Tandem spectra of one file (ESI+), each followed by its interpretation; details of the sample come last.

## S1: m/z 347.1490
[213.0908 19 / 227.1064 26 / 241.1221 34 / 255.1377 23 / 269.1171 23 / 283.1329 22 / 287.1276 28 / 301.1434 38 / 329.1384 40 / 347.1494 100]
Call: Ion formula C19H23O6+; adduct and structure open. RT 5.1 min.
Peaks:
347.1494 C19H23O6+ (precursor)
329.1384 C19H21O5+
301.1434 C18H21O4+
287.1276 C17H19O4+
283.1329 C18H19O3+
269.1171 C17H17O3+
255.1377 C17H19O2+
241.1221 C16H17O2+
227.1064 C15H15O2+
213.0908 C14H13O2+

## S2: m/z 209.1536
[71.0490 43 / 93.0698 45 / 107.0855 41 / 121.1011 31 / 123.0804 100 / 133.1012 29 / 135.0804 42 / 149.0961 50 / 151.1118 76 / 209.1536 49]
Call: Ion formula C13H21O2+; adduct and structure open. RT 4.7 min.
Peaks:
209.1536 C13H21O2+ (precursor)
151.1118 C10H15O+
149.0961 C10H13O+
135.0804 C9H11O+
133.1012 C10H13+
123.0804 C8H11O+
121.1011 C9H13+
107.0855 C8H11+
93.0698 C7H9+
71.0490 C4H7O+

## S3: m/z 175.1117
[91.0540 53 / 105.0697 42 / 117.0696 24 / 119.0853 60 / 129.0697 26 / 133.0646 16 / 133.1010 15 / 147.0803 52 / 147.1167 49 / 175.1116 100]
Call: Ion formula C12H15O+; adduct and structure open. RT 5.1 min.
Peaks:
175.1116 C12H15O+ (precursor)
147.1167 C11H15+
147.0803 C10H11O+
133.1010 C10H13+
133.0646 C9H9O+
129.0697 C10H9+
119.0853 C9H11+
117.0696 C9H9+
105.0697 C8H9+
91.0540 C7H7+

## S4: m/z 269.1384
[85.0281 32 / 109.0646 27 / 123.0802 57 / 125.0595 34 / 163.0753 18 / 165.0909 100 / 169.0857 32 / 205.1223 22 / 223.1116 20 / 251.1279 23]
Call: Ion formula C14H21O5+; adduct and structure open. RT 4.8 min.
Peaks:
251.1279 C14H19O4+
205.1223 C13H17O2+
169.0857 C9H13O3+
165.0909 C10H13O2+
163.0753 C10H11O2+
125.0595 C7H9O2+
123.0802 C8H11O+
109.0646 C7H9O+
85.0281 C4H5O2+

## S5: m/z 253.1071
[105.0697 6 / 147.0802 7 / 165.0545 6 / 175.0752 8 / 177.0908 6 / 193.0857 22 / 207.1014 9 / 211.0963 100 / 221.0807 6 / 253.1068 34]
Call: Ion formula C13H17O5+; adduct and structure open. Possibly formed in the source. RT 4.7 min.
Peaks:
253.1068 C13H17O5+ (precursor)
221.0807 C12H13O4+
211.0963 C11H15O4+
207.1014 C12H15O3+
193.0857 C11H13O3+
177.0908 C11H13O2+
175.0752 C11H11O2+
165.0545 C9H9O3+
147.0802 C10H11O+
105.0697 C8H9+

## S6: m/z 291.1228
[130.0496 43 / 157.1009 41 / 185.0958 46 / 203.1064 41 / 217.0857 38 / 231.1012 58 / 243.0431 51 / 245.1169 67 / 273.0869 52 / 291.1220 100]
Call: Ion formula C16H19O5+; adduct and structure open. RT 4.8 min.
Peaks:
291.1220 C16H19O5+ (precursor)
245.1169 C15H17O3+
231.1012 C14H15O3+
217.0857 C13H13O3+
203.1064 C13H15O2+
185.0958 C13H13O+
157.1009 C12H13+

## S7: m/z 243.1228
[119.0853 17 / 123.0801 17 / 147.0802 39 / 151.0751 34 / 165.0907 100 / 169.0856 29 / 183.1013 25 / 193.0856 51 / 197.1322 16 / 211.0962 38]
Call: C12H19O5+; most likely C12H18O5 as [M+H]+. No structure assigned. RT 5.1 min.
Peaks:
211.0962 C11H15O4+
193.0856 C11H13O3+
183.1013 C10H15O3+
169.0856 C9H13O3+
165.0907 C10H13O2+
151.0751 C9H11O2+
147.0802 C10H11O+
123.0801 C8H11O+
119.0853 C9H11+

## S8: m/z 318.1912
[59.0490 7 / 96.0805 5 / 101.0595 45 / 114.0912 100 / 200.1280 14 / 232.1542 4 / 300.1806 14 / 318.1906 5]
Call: C15H28NO6+; most likely C15H27NO6 as [M+H]+. No structure assigned. Likely class: Fatty Acyls. RT 5.0 min.
Peaks:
318.1906 C15H28NO6+ (precursor)
300.1806 C15H26NO5+
232.1542 C11H22NO4+
200.1280 C10H18NO3+
114.0912 C6H12NO+
101.0595 C5H9O2+
96.0805 C6H10N+
59.0490 C3H7O+

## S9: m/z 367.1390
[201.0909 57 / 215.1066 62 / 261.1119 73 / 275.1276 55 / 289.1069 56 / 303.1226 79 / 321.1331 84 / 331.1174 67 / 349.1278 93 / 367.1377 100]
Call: Ion formula C18H23O8+; adduct and structure open. RT 4.7 min.
Peaks:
367.1377 C18H23O8+ (precursor)
349.1278 C18H21O7+
331.1174 C18H19O6+
321.1331 C17H21O6+
303.1226 C17H19O5+
289.1069 C16H17O5+
275.1276 C16H19O4+
261.1119 C15H17O4+
215.1066 C14H15O2+
201.0909 C13H13O2+

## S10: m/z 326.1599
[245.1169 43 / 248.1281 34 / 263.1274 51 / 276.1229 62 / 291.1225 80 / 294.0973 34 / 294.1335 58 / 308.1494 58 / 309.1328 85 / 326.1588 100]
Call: Ion formula C16H24NO6+; adduct and structure open. RT 4.8 min.
Peaks:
326.1588 C16H24NO6+ (precursor)
309.1328 C16H21O6+
308.1494 C16H22NO5+
294.1335 C15H20NO5+
291.1225 C16H19O5+
276.1229 C15H18NO4+
263.1274 C15H19O4+
248.1281 C14H18NO3+
245.1169 C15H17O3+

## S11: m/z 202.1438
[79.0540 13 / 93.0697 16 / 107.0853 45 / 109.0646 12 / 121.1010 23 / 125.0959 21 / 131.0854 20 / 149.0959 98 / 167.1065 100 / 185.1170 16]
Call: C10H20NO3+; most likely C10H16O3 as [M+NH4]+. No structure assigned. RT 4.8 min.
Possible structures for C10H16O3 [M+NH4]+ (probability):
0.17 CC(=O)CCCCC1CCC(=O)O1 (in silico)
0.03 CC(=O)CCC1CC(=O)OC1(C)C
0.03 6,6-dimethyl-5-(2-oxopropyl)oxan-2-one, CC(=O)CC1CCC(=O)OC1(C)C
0.77 none of these
Peaks:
185.1170 C10H17O3+
167.1065 C10H15O2+
149.0959 C10H13O+
131.0854 C10H11+
125.0959 C8H13O+
121.1010 C9H13+
109.0646 C7H9O+
107.0853 C8H11+
93.0697 C7H9+
79.0540 C6H7+

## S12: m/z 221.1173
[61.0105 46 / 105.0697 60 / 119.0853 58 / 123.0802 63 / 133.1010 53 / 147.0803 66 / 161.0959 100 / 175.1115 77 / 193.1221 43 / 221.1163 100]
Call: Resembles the [M+H-2H2O]+ spectrum of artemisinin (CC1CCC2C(C)C(=O)OC3OC4(C)CCC1C32OO4, m/z 247.1329); the precursor differs by -C2H2. Ion formula C13H17O3+. The link is tentative. RT 5.1 min.
Peaks:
221.1163 C13H17O3+ (precursor)
193.1221 C12H17O2+
175.1115 C12H15O+
161.0959 C11H13O+
147.0803 C10H11O+
133.1010 C10H13+
123.0802 C8H11O+
119.0853 C9H11+
105.0697 C8H9+

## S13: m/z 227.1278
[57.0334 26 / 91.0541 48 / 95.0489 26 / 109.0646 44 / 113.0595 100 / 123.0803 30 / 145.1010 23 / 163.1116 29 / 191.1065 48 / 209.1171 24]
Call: C12H19O4+; most likely C12H18O4 as [M+H]+. No structure assigned. RT 5.0 min.
Peaks:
209.1171 C12H17O3+
191.1065 C12H15O2+
163.1116 C11H15O+
145.1010 C11H13+
123.0803 C8H11O+
113.0595 C6H9O2+
109.0646 C7H9O+
95.0489 C6H7O+
91.0541 C7H7+
57.0334 C3H5O+

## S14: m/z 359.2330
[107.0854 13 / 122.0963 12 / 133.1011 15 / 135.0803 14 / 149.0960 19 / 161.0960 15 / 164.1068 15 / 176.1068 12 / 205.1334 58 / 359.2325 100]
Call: Ion formula C21H31N2O3+; adduct and structure open. RT 4.7 min.
Peaks:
359.2325 C21H31N2O3+ (precursor)
205.1334 C12H17N2O+
176.1068 C11H14NO+
164.1068 C10H14NO+
161.0960 C11H13O+
149.0960 C10H13O+
135.0803 C9H11O+
133.1011 C10H13+
122.0963 C8H12N+
107.0854 C8H11+

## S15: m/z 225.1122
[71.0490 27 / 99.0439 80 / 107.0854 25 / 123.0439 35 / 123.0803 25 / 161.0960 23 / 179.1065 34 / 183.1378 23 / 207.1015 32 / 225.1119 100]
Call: Ion formula C12H17O4+; adduct and structure open. RT 5.1 min.
Peaks:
225.1119 C12H17O4+ (precursor)
207.1015 C12H15O3+
179.1065 C11H15O2+
161.0960 C11H13O+
123.0803 C8H11O+
123.0439 C7H7O2+
107.0854 C8H11+
99.0439 C5H7O2+
71.0490 C4H7O+

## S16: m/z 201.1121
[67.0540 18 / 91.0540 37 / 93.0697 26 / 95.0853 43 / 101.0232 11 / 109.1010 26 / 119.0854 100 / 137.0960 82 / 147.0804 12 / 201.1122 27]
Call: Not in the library, but it fragments like Azelaic acid (O=C(O)CCCCCCCC(=O)O) offset by +12.0000 = +C. That gives C10H16O4 ([M+H]+). The link is tentative. RT 4.8 min.
Peaks:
201.1122 C10H17O4+ (precursor)
147.0804 C10H11O+
137.0960 C9H13O+
119.0854 C9H11+
109.1010 C8H13+
95.0853 C7H11+
93.0697 C7H9+
91.0540 C7H7+
67.0540 C5H7+

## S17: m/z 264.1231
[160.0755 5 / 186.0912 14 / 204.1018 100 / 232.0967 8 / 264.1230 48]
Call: Ion formula C14H18NO4+; adduct and structure open. RT 5.0 min.
Peaks:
264.1230 C14H18NO4+ (precursor)
232.0967 C13H14NO3+
204.1018 C12H14NO2+
186.0912 C12H12NO+
160.0755 C10H10NO+

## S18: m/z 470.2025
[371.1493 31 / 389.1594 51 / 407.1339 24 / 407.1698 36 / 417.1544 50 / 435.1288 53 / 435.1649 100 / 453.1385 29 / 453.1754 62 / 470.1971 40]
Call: C22H32NO10+; most likely C22H28O10 as [M+NH4]+. No structure assigned. RT 5.0 min.
Peaks:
470.1971 C22H32NO10+ (precursor)
453.1754 C22H29O10+
435.1649 C22H27O9+
417.1544 C22H25O8+
407.1698 C21H27O8+
407.1339 C20H23O9+
389.1594 C21H25O7+
371.1493 C21H23O6+

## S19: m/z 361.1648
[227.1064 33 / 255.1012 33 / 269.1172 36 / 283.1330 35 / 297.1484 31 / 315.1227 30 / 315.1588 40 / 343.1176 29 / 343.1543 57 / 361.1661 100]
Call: Unknown. RT 5.0 min.

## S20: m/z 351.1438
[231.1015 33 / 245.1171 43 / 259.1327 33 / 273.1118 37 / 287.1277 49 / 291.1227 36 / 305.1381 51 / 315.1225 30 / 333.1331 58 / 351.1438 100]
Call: Ion formula C18H23O7+; adduct and structure open. RT 4.9 min.
Peaks:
351.1438 C18H23O7+ (precursor)
333.1331 C18H21O6+
315.1225 C18H19O5+
305.1381 C17H21O5+
291.1227 C16H19O5+
287.1277 C17H19O4+
273.1118 C16H17O4+
259.1327 C16H19O3+
245.1171 C15H17O3+
231.1015 C14H15O3+

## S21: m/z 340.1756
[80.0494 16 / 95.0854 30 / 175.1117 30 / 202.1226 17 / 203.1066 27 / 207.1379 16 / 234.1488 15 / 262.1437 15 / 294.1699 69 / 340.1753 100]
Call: C17H26NO6+; most likely C17H25NO6 as [M+H]+. No structure assigned. Likely class: Carboxylic acids and derivatives. RT 4.7 min.
Peaks:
340.1753 C17H26NO6+ (precursor)
294.1699 C16H24NO4+
262.1437 C15H20NO3+
234.1488 C14H20NO2+
207.1379 C13H19O2+
203.1066 C13H15O2+
202.1226 C13H16NO+
175.1117 C12H15O+
95.0854 C7H11+
80.0494 C5H6N+

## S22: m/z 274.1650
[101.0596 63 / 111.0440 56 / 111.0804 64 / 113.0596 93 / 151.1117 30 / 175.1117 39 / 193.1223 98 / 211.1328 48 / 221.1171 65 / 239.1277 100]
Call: Ion formula C13H24NO5+; adduct and structure open. RT 4.9 min.
Peaks:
239.1277 C13H19O4+
221.1171 C13H17O3+
211.1328 C12H19O3+
193.1223 C12H17O2+
175.1117 C12H15O+
151.1117 C10H15O+
113.0596 C6H9O2+
111.0804 C7H11O+
111.0440 C6H7O2+
101.0596 C5H9O2+

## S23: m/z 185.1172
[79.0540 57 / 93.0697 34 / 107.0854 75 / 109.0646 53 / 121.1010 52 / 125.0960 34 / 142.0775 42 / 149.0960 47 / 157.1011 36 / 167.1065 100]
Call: Ion formula C10H17O3+; adduct and structure open. RT 4.8 min.
Peaks:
167.1065 C10H15O2+
149.0960 C10H13O+
125.0960 C8H13O+
121.1010 C9H13+
109.0646 C7H9O+
107.0854 C8H11+
93.0697 C7H9+
79.0540 C6H7+

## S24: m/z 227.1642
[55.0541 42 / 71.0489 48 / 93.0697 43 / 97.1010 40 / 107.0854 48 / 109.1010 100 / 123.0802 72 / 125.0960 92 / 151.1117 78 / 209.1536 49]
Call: Ion formula C13H23O3+; adduct and structure open. RT 4.7 min.
Peaks:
209.1536 C13H21O2+
151.1117 C10H15O+
125.0960 C8H13O+
123.0802 C8H11O+
109.1010 C8H13+
107.0854 C8H11+
97.1010 C7H13+
93.0697 C7H9+
71.0489 C4H7O+
55.0541 C4H7+

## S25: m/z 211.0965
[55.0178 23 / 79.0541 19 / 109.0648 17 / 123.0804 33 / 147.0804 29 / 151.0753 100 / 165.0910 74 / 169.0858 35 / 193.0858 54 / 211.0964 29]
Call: Ion formula C11H15O4+; adduct and structure open. RT 5.1 min.
Peaks:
211.0964 C11H15O4+ (precursor)
193.0858 C11H13O3+
169.0858 C9H13O3+
165.0910 C10H13O2+
151.0753 C9H11O2+
147.0804 C10H11O+
123.0804 C8H11O+
109.0648 C7H9O+
79.0541 C6H7+
55.0178 C3H3O+

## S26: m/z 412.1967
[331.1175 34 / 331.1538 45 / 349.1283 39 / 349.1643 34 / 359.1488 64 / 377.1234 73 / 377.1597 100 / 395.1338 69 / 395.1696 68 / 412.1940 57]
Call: C20H30NO8+; most likely C20H26O8 as [M+NH4]+. No structure assigned. RT 4.9 min.
Peaks:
412.1940 C20H30NO8+ (precursor)
395.1696 C20H27O8+
377.1597 C20H25O7+
359.1488 C20H23O6+
349.1643 C19H25O6+
349.1283 C18H21O7+
331.1538 C19H23O5+
331.1175 C18H19O6+

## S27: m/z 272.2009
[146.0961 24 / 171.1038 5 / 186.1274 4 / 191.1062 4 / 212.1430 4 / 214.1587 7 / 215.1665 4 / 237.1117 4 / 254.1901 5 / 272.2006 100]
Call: Ion formula C18H26NO+; adduct and structure open. RT 4.9 min.
Peaks:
272.2006 C18H26NO+ (precursor)
254.1901 C18H24N+
215.1665 C15H21N+•
214.1587 C15H20N+
212.1430 C15H18N+
186.1274 C13H16N+
171.1038 C12H13N+•
146.0961 C10H12N+

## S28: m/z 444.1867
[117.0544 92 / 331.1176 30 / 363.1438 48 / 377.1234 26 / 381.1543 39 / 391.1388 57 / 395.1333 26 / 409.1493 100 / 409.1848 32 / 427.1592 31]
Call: C20H30NO10+; most likely C20H26O10 as [M+NH4]+. No structure assigned. RT 5.0 min.
Peaks:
427.1592 C20H27O10+
409.1493 C20H25O9+
395.1333 C19H23O9+
391.1388 C20H23O8+
381.1543 C19H25O8+
377.1234 C19H21O8+
363.1438 C19H23O7+
331.1176 C18H19O6+
117.0544 C5H9O3+

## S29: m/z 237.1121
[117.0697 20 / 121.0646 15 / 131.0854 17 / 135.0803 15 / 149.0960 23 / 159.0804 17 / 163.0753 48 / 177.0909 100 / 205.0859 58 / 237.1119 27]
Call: Ion formula C13H17O4+; adduct and structure open. RT 4.9 min.
Peaks:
237.1119 C13H17O4+ (precursor)
205.0859 C12H13O3+
177.0909 C11H13O2+
163.0753 C10H11O2+
159.0804 C11H11O+
149.0960 C10H13O+
135.0803 C9H11O+
131.0854 C10H11+
121.0646 C8H9O+
117.0697 C9H9+

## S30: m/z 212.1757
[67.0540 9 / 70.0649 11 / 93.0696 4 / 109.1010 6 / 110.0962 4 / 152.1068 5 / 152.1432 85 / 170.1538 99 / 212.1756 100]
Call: C11H22N3O+; most likely C11H21N3O as [M+H]+. No structure assigned. RT 4.8 min.
Peaks:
212.1756 C11H22N3O+ (precursor)
170.1538 C10H20NO+
152.1432 C10H18N+
152.1068 C9H14NO+
110.0962 C7H12N+
109.1010 C8H13+
93.0696 C7H9+
70.0649 C4H8N+
67.0540 C5H7+

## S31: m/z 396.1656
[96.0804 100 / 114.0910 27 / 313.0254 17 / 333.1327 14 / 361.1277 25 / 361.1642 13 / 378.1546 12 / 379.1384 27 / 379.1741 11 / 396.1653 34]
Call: Ion formula C19H26NO8+; adduct and structure open. RT 4.8 min.
Peaks:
396.1653 C19H26NO8+ (precursor)
379.1384 C19H23O8+
378.1546 C19H24NO7+
361.1277 C19H21O7+
333.1327 C18H21O6+
114.0910 C6H12NO+
96.0804 C6H10N+

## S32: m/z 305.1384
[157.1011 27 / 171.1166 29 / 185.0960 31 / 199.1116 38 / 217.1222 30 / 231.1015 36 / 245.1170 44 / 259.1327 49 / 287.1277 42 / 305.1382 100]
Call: Ion formula C17H21O5+; adduct and structure open. RT 5.1 min.
Peaks:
305.1382 C17H21O5+ (precursor)
287.1277 C17H19O4+
259.1327 C16H19O3+
245.1170 C15H17O3+
231.1015 C14H15O3+
217.1222 C14H17O2+
199.1116 C14H15O+
185.0960 C13H13O+
171.1166 C13H15+
157.1011 C12H13+

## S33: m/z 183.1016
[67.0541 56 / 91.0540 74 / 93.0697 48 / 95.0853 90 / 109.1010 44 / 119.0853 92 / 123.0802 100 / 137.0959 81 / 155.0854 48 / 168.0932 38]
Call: Ion formula C10H15O3+; adduct and structure open. RT 4.8 min.
Peaks:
137.0959 C9H13O+
123.0802 C8H11O+
119.0853 C9H11+
109.1010 C8H13+
95.0853 C7H11+
93.0697 C7H9+
91.0540 C7H7+
67.0541 C5H7+

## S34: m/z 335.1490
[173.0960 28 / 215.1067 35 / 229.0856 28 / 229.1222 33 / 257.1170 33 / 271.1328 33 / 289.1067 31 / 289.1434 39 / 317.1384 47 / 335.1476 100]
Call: Ion formula C18H23O6+; adduct and structure open. RT 4.8 min.
Peaks:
335.1476 C18H23O6+ (precursor)
317.1384 C18H21O5+
289.1434 C17H21O4+
289.1067 C16H17O5+
271.1328 C17H19O3+
257.1170 C16H17O3+
229.1222 C15H17O2+
229.0856 C14H13O3+
215.1067 C14H15O2+
173.0960 C12H13O+

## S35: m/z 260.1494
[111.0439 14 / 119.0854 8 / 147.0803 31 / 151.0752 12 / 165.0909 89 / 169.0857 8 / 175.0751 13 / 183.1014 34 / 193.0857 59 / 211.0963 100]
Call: Ion formula C12H22NO5+; adduct and structure open. RT 5.1 min.
Peaks:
211.0963 C11H15O4+
193.0857 C11H13O3+
183.1014 C10H15O3+
175.0751 C11H11O2+
169.0857 C9H13O3+
165.0909 C10H13O2+
151.0752 C9H11O2+
147.0803 C10H11O+
119.0854 C9H11+
111.0439 C6H7O2+

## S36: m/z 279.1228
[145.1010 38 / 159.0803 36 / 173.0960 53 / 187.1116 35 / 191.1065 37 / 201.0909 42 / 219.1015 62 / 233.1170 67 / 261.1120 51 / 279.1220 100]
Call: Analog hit: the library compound | CC(C(=O)O)=C1CCC2(C)CCC(=O)C(C)C2C1=O | [M+H]+ | delta +13.9793 | +O -H2. That gives C15H18O5 ([M+H]+). Treat the relationship as a lead only. RT 5.0 min.
Peaks:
279.1220 C15H19O5+ (precursor)
261.1120 C15H17O4+
233.1170 C14H17O3+
219.1015 C13H15O3+
191.1065 C12H15O2+
187.1116 C13H15O+
173.0960 C12H13O+
159.0803 C11H11O+
145.1010 C11H13+

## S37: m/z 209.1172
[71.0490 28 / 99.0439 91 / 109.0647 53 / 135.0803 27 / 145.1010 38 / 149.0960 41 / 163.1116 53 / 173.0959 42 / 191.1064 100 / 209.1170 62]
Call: Ion formula C12H17O3+; adduct and structure open. RT 4.9 min.
Peaks:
209.1170 C12H17O3+ (precursor)
191.1064 C12H15O2+
173.0959 C12H13O+
163.1116 C11H15O+
149.0960 C10H13O+
145.1010 C11H13+
135.0803 C9H11O+
109.0647 C7H9O+
99.0439 C5H7O2+
71.0490 C4H7O+

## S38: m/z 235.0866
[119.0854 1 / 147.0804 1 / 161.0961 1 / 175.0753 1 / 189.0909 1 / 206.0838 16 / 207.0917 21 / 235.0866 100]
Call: C15H11N2O+; most likely C15H10N2O as [M+H]+. No structure assigned. RT 4.8 min.
Peaks:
235.0866 C15H11N2O+ (precursor)
207.0917 C14H11N2+
206.0838 C14H10N2+•

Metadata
MS platform: Orbitrap Fusion Lumos
This injection: method: positive mode, MS2, Orbitrap Fusion Lumos; material: algal extract mixed with marine dissolved organic matter
Title: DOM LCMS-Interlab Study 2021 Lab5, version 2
